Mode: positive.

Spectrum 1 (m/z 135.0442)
large, over 40%: m/z 91.054 [C7H7+ (CO2 lost)], 107.049 [C7H7O+ (CO lost)], 135.044 [precursor]
medium, 10 to 40%: m/z 79.055 [C6H7+ (C2O2 lost)], 95.049
small, up to 10%: m/z 59.050, 73.029, 73.065, 106.065, 108.053
-> Composition C8H7O2+; not identified further. (p = 1.00). tR 1.8 min.

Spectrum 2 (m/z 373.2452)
large, over 40%: m/z 86.097 [C5H12N+]
medium, 10 to 40%: m/z 72.081 [C4H10N+], 143.118 [C7H15N2O+], 157.134 [C8H17N2O+], 171.113 [C8H15N2O2+], 203.139 [C9H19N2O3+ (C8H14N2O2 lost)]
small, up to 10%: m/z 87.100, 185.129 [C9H17N2O2+ (C8H16N2O3 lost)], 239.176 [C13H23N2O2+ (C4H10N2O3 lost)], 284.197
-> C17H33N4O5+; most likely C17H32N4O5 as [M+H]+. No structure assigned. (p = 0.93). tR 1.9 min.

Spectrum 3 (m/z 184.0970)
large, over 40%: m/z 166.087 [C9H12NO2+ (H2O lost)]
medium, 10 to 40%: m/z 138.092 [C8H12NO+ (CH2O2 lost)], 184.097 [precursor]
small, up to 10%: m/z 84.960, 95.086 [C7H11+ (C2H3NO3 lost)], 113.964, 123.081 [C8H11O+ (CH3NO2 lost)], 125.024 [C6H5O3+ (C3H9N lost)], 162.055, 167.090
-> Composition C9H14NO3+; not identified further. (p = 0.99). tR 1.9 min.

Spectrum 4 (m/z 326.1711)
large, over 40%: m/z 280.166 [C14H22N3O3+ (CH2O2 lost)], 326.172 [precursor]
medium, 10 to 40%: m/z 70.066 [C4H8N+], 111.044 [C6H7O2+], 118.086 [C5H12NO2+], 136.076 [C8H10NO+ (C7H14N2O4 lost)], 162.055 [C9H8NO2+ (C6H16N2O3 lost)], 209.129 [C11H17N2O2+ (C4H7NO3 lost)], 264.087, 281.169
-> Ion formula probably C15H24N3O5+. (p = 0.70). tR 1.9 min.

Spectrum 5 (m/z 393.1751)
large, over 40%: m/z 296.122 [C11H19N3NaO5+ (C5H7NO lost)], 393.175 [precursor]
medium, 10 to 40%: m/z 70.066 [C4H8N+], 84.081 [C5H10N+], 86.097 [C5H12N+], 129.103 [C6H13N2O+], 149.024 [C8H5O3+], 155.043 [C4H8N2NaO3+], 250.116 [C10H17N3NaO3+ (C6H9NO3 lost)], 279.096 [C11H16N2NaO5+ (C5H10N2O lost)]
-> C16H26N4NaO6+; most likely C16H26N4O6 as [M+Na]+. No structure assigned. (p = 0.95). tR 1.9 min.

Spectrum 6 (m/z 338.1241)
large, over 40%: m/z 130.065 [C9H8N+], 146.060 [C9H8NO+ (C7H12O6 lost)]
medium, 10 to 40%: m/z 131.069, 174.055 [C10H8NO2+ (C6H12O5 lost)], 177.055 [C10H9O3+ (C6H11NO4 lost)], 234.124
small, up to 10%: m/z 69.034 [C4H5O+], 70.066 [C4H8N+], 81.034 [C5H5O+], 147.063
-> C16H20NO7+; most likely C16H19NO7 as [M+H]+. No structure assigned. (p = 0.98). tR 2.0 min.

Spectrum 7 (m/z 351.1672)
large, over 40%: m/z 177.055 [C10H9O3+ (C6H14N4O2 lost)], 351.167 [precursor]
medium, 10 to 40%: m/z 70.066 [C4H8N+], 145.029 [C9H5O2+], 175.119 [C6H15N4O2+ (C10H8O3 lost)], 178.058
small, up to 10%: m/z 84.081 [C5H10N+], 86.097 [C5H12N+], 120.081 [C8H10N+], 158.093 [C6H12N3O2+ (C10H11NO3 lost)]
-> C16H23N4O5+; most likely C16H22N4O5 as [M+H]+. No structure assigned. (p = 0.94). tR 2.0 min.
Chance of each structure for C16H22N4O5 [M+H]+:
COc1cc(C=CC(=O)NC(CCCNC(=N)N)C(=O)O)ccc1O (in silico): 0.15
COC(=Cc1ccc(O)cc1)C(=O)NC(=N)NCCCC(N)C(=O)O: 0.06
COc1cc(C=CC(=O)O)ccc1OC(=O)C(N)CCCN=C(N)N: 0.03
other: 0.76

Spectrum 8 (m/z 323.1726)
large, over 40%: m/z 177.055 [C10H9O3+ (C5H14N4O lost)], 193.050 [C10H9O4+ (C5H14N4 lost)], 323.172 [precursor]
medium, 10 to 40%: m/z 70.066 [C4H8N+], 114.103 [C5H12N3+], 145.029 [C9H5O2+ (C6H18N4O2 lost)], 161.024 [C9H5O3+ (C6H18N4O lost)], 305.161 [C15H21N4O3+ (H2O lost)]
small, up to 10%: m/z 264.124 [C14H18NO4+ (CH5N3 lost)], 306.146 [C15H20N3O4+ (NH3 lost)]
-> C15H23N4O4+; most likely C15H22N4O4 as [M+H]+. No structure assigned. (p = 0.94). tR 2.0 min.

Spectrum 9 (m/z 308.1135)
large, over 40%: m/z 83.049 [C5H7O+], 146.060 [C9H8NO+ (C6H10O5 lost)], 162.055 [C9H8NO2+ (C6H10O4 lost)]
medium, 10 to 40%: m/z 69.034 [C4H5O+], 99.044 [C5H7O2+], 174.055 [C10H8NO2+ (C5H10O4 lost)], 190.050 [C10H8NO3+ (C5H10O3 lost)], 208.061 [C10H10NO4+ (C5H8O2 lost)], 290.103 [C15H16NO5+ (H2O lost)], 292.166
-> C15H18NO6+; most likely C15H17NO6 as [M+H]+. No structure assigned. (p = 0.81). tR 2.0 min.

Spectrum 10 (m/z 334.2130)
large, over 40%: m/z 100.076 [C5H10NO+], 147.044 [C9H7O2+ (C9H21N3O lost)], 188.176 [C9H22N3O+ (C9H6O2 lost)], 334.213 [precursor]
medium, 10 to 40%: m/z 72.081 [C4H10N+], 117.102 [C5H13N2O+], 171.149 [C9H19N2O+ (C9H9NO2 lost)]
small, up to 10%: m/z 148.048, 189.179, 218.118
-> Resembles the [M+H]+ spectrum of Dicoumaroyl Spermidine (O=C(C=Cc1ccc(O)cc1)NCCCCNCCCNC(=O)C=Cc1ccc(O)cc1, m/z 438.2387); the precursor differs by -C7H4O. Ion C18H28N3O3+, neutral C18H27N3O3. The scaffold is a hypothesis. tR 2.1 min.

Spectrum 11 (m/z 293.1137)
large, over 40%: m/z 84.081 [C5H10N+], 128.071 [C6H10NO2+ (C8H7NO3 lost)], 146.060 [C9H8NO+ (C5H9NO4 lost)], 229.097 [C13H13N2O2+ (CH2O2 + H2O lost)], 275.103 [C14H15N2O4+ (H2O lost)]
medium, 10 to 40%: m/z 95.086 [C7H11+ (C7H6N2O5 lost)], 132.084, 163.090, 221.154, 239.165
-> C14H17N2O5+; most likely C14H16N2O5 as [M+H]+. No structure assigned. (p = 0.74). tR 2.1 min.

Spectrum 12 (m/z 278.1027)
large, over 40%: m/z 69.034 [C4H5O+], 146.060 [C9H8NO+ (C5H8O4 lost)], 177.055 [C10H9O3+ (C4H7NO2 lost)]
medium, 10 to 40%: m/z 145.029 [C9H5O2+ (C5H11NO3 lost)], 174.055 [C10H8NO2+ (C4H8O3 lost)], 260.092 [C14H14NO4+ (H2O lost)]
small, up to 10%: m/z 70.037, 147.044 [C9H7O2+ (C5H9NO3 lost)], 147.063, 261.096
-> C14H16NO5+; most likely C14H15NO5 as [M+H]+. No structure assigned. (p = 0.82). tR 2.1 min.

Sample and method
Sample origin: Mus musculus
Instrument: Q Exactive
Preparation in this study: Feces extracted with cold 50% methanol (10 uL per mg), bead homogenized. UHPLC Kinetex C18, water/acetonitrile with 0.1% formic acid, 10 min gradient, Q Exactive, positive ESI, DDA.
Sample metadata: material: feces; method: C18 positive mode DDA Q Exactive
Dataset: Maternal Infant Mouse Antibiotics
Repository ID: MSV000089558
